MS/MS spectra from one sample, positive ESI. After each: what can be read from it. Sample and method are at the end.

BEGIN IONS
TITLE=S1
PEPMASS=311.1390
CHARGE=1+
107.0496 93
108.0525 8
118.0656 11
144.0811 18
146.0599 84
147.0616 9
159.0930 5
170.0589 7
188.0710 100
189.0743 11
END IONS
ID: C18H19N2O3+; most likely C18H18N2O3 as [M+H]+. No structure assigned. (p = 0.99). Retention 237 s.
Peak formulas, by exact mass: 107.0496 C7H7O+ | 118.0656 C8H8N+ | 144.0811 C10H10N+ | 146.0599 C9H8NO+ | 159.0930 C10H11N2+ | 188.0710 C11H10NO2+
Ranked candidates for C18H18N2O3 [M+H]+: O=C(O)C(Cc1c[nH]c2ccccc12)NCc1ccc(O)cc1, p=0.30 | none of these, p=0.70

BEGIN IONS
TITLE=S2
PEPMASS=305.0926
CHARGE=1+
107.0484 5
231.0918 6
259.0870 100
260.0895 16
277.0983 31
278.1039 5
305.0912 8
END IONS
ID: C18H13N2O3+; most likely C18H12N2O3 as [M+H]+. No structure assigned. (p = 0.98). Retention 244 s.
Peak formulas, by exact mass: 231.0918 C16H11N2+ (C2H2O3 lost) | 259.0870 C17H11N2O+ (CH2O2 lost) | 277.0983 C17H13N2O2+ (CO lost) | 305.0912 precursor
Ranked candidates for C18H12N2O3 [M+H]+: O=C(O)c1cc2c([nH]c3ccccc32)c(-c2ccc(O)cc2)n1, p=0.47 | O=C(O)c1cc2c([nH]c3ccccc32)c(-c2cccc(O)c2)n1, p=0.13 | 6-phenoxy-9H-pyrido[3,4-b]indole-3-carboxylic acid, O=C(O)c1cc2c(cn1)[nH]c1ccc(Oc3ccccc3)cc12, p=0.05 | none of these, p=0.35

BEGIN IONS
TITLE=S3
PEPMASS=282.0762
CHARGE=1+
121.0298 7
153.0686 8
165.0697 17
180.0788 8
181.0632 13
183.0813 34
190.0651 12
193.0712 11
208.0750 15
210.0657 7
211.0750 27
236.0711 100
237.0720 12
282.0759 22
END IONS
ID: Composition C16H12NO4+; not identified further. (p = 0.97). Retention 257 s.
Peak formulas, by exact mass: 121.0298 C7H5O2+ | 165.0697 C13H9+ | 183.0813 C13H11O+ (C3HNO3 lost) | 190.0651 C14H8N+ (C2H4O4 lost) | 236.0711 C15H10NO2+ (CH2O2 lost) | 282.0759 precursor

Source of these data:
Source given for the study: food metagenome
Mass spectrometer: maXis
Study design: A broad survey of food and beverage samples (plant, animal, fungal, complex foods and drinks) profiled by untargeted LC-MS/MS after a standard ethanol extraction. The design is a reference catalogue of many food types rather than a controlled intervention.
This injection: method: C18 reverse phase UHPLC, ESI positive, Bruker maXis impact HD; setting: solid material, frozen; material: Bamboo_shoots_cooked_fat_added_in_cooking; extract: ethanol-water (19:1); food category: food_source_plant
Project: GFOP - Food - Beverage - Data set 1
